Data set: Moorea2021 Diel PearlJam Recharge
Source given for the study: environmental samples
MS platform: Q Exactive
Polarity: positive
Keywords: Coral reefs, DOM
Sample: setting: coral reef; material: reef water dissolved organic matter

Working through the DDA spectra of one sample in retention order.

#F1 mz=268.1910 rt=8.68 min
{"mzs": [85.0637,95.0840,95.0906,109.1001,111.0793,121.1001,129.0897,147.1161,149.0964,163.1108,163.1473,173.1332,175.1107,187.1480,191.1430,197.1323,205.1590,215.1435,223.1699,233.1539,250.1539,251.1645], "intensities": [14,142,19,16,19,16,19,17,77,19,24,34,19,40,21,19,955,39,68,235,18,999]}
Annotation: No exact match. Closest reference: Ambrosic acid, C=C(C(=O)O)C1CC2(C)C(=O)CCC23OC1CC3C ([M+NH4]+ 282.1700), shifted by -13.9793 (+H2 -O). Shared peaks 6, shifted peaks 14. Likely C15H22O3, observed as [M+NH4]+. Treat the relationship as a lead only.
Peaks:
  251.1645 C15H23O3+ loss of NH3
  233.1539 C15H21O2+ loss of H2O + NH3
  215.1435 C15H19O+ loss of 2 H2O + NH3
  205.1590 C14H21O+ loss of CH5NO2
  197.1323 C15H17+ loss of H9NO3
  191.1430 C13H19O+ loss of C2H7NO2
  187.1480 C14H19+ loss of CH7NO3
  173.1332 C13H17+ loss of C2H9NO3
  163.1473 C12H19+ loss of C3H7NO3
  149.0964 C10H13O+ loss of C5H13NO2
  147.1161 C11H15+ loss of C4H11NO3

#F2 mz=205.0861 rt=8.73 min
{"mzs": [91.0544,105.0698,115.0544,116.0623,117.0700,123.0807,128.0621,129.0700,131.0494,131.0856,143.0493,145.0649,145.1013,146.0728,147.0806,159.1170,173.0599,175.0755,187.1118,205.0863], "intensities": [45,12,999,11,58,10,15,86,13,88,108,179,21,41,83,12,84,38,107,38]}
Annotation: The ion is C12H13O3+. Estimated probability 1.00.
Peaks:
  205.0863 C12H13O3+ precursor
  173.0599 C11H9O2+ loss of CH4O
  147.0806 C10H11O+ loss of C2H2O2
  145.0649 C10H9O+ loss of C2H4O2
  143.0493 C10H7O+ loss of C2H6O2
  131.0856 C10H11+ loss of C2H2O3
  129.0700 C10H9+ loss of C2H4O3
  117.0700 C9H9+ loss of C3H4O3
  115.0544 C9H7+ loss of C3H6O3
  91.0544 C7H7+ loss of C5H6O3

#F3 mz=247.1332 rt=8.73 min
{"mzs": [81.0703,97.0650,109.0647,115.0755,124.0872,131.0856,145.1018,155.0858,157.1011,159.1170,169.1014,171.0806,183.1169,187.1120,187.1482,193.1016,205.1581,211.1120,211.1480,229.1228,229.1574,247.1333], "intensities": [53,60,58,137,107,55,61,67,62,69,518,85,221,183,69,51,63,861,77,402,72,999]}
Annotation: The ion is C15H19O3+. Estimated probability 1.00.
Peaks:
  247.1333 C15H19O3+ precursor
  229.1228 C15H17O2+ loss of H2O
  211.1120 C15H15O+ loss of 2 H2O
  193.1016 C15H13+ loss of 3 H2O
  187.1120 C13H15O+ loss of C2H4O2
  183.1169 C14H15+ loss of CH2O2 + H2O
  171.0806 C12H11O+ loss of C3H8O2
  169.1014 C13H13+ loss of C2H6O3
  159.1170 C12H15+ loss of C3H4O3
  157.1011 C12H13+ loss of C3H6O3
  155.0858 C12H11+ loss of C3H8O3
  145.1018 C11H13+ loss of C4H6O3
  131.0856 C10H11+ loss of C5H8O3
  115.0755 C6H11O2+ loss of C9H8O
  109.0647 C7H9O+ loss of C8H10O2
  97.0650 C6H9O+ loss of C9H10O2
  81.0703 C6H9+ loss of C9H10O3

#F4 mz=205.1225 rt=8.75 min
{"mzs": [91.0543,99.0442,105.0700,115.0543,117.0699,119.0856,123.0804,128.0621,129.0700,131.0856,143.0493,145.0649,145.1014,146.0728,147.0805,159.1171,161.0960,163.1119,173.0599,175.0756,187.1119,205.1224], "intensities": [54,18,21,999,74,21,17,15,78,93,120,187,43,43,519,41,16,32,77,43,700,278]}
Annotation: The ion is C13H17O2+. Estimated probability 1.00.
Peaks:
  205.1224 C13H17O2+ precursor
  187.1119 C13H15O+ loss of H2O
  175.0756 C11H11O2+ loss of C2H6
  159.1171 C12H15+ loss of CH2O2
  147.0805 C10H11O+ loss of C3H6O
  145.1014 C11H13+ loss of C2H4O2
  145.0649 C10H9O+ loss of C3H8O
  143.0493 C10H7O+ loss of C3H10O
  131.0856 C10H11+ loss of C3H6O2
  129.0700 C10H9+ loss of C3H8O2
  117.0699 C9H9+ loss of C4H8O2
  115.0543 C9H7+ loss of C4H10O2
  91.0543 C7H7+ loss of C6H10O2

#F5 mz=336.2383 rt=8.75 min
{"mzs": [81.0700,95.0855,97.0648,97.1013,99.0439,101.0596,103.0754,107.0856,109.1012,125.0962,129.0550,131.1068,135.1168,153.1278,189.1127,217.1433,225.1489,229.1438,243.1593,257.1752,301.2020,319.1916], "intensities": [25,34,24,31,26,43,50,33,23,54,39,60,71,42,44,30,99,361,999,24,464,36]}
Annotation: Likely formula C16H30O6 ([M+NH4]+, ion C16H34NO6+). Estimated probability 0.90.
Peaks:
  301.2020 C16H29O5+ loss of H2O + NH3
  243.1593 C13H23O4+ loss of C3H11NO2
  225.1489 C13H21O3+ loss of C3H13NO3
  189.1127 C9H17O4+ loss of C7H17NO2
  153.1278 C10H17O+ loss of C6H17NO5
  135.1168 C10H15+
  131.1068 C7H15O2+
  125.0962 C8H13O+
  103.0754 C5H11O2+
  101.0596 C5H9O2+

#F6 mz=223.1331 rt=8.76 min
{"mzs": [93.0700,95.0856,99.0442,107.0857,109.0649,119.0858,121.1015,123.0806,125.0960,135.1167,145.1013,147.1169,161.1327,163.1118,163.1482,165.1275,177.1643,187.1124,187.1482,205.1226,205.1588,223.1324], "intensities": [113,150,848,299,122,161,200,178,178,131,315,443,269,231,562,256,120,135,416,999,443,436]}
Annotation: The ion is C13H19O3+. Estimated probability 1.00.
Peaks:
  223.1324 C13H19O3+ precursor
  205.1226 C13H17O2+ loss of H2O
  187.1124 C13H15O+ loss of 2 H2O
  165.1275 C11H17O+ loss of C2H2O2
  163.1118 C11H15O+ loss of C2H4O2
  161.1327 C12H17+ loss of CH2O3
  147.1169 C11H15+ loss of C2H4O3
  145.1013 C11H13+ loss of C2H6O3
  135.1167 C10H15+ loss of C3H4O3
  125.0960 C8H13O+ loss of C5H6O2
  123.0806 C8H11O+ loss of C5H8O2
  121.1015 C9H13+ loss of C4H6O3
  119.0858 C9H11+ loss of C4H8O3
  109.0649 C7H9O+ loss of C6H10O2
  107.0857 C8H11+ loss of C5H8O3
  99.0442 C5H7O2+ loss of C8H12O
  95.0856 C7H11+ loss of C6H8O3
  93.0700 C7H9+ loss of C6H10O3

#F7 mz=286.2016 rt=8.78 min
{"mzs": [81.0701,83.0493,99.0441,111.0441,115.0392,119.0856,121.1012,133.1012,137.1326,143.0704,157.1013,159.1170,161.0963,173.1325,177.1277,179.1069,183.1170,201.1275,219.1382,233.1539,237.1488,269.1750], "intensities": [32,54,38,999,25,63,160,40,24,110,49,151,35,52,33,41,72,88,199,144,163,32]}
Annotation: The ion is C15H28NO4+. Estimated probability 1.00.
Peaks:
  237.1488 C14H21O3+ loss of CH7NO
  233.1539 C15H21O2+ loss of 2 H2O + NH3
  219.1382 C14H19O2+ loss of CH9NO2
  201.1275 C14H17O+ loss of CH11NO3
  183.1170 C14H15+ loss of CH13NO4
  173.1325 C13H17+ loss of C2H11NO4
  159.1170 C12H15+ loss of C3H13NO4
  157.1013 C12H13+ loss of C3H15NO4
  143.0704 C7H11O3+ loss of C8H17NO
  133.1012 C10H13+ loss of C5H15NO4
  121.1012 C9H13+ loss of C6H15NO4
  119.0856 C9H11+ loss of C6H17NO4
  111.0441 C6H7O2+ loss of C9H21NO2
  83.0493 C5H7O+

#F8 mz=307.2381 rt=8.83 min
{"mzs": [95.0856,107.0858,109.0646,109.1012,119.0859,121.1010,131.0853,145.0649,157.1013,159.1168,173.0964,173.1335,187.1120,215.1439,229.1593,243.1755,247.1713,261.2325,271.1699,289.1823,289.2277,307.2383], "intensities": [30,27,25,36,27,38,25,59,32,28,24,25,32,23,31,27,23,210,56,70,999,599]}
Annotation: Likely formula C18H30N2O2 ([M+H]+, ion C18H31N2O2+). Estimated probability 0.71.
Peaks:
  307.2383 C18H31N2O2+ precursor
  289.2277 C18H29N2O+ loss of H2O
  261.2325 C17H29N2+ loss of CH2O2
  145.0649 C10H9O+ loss of C8H22N2O
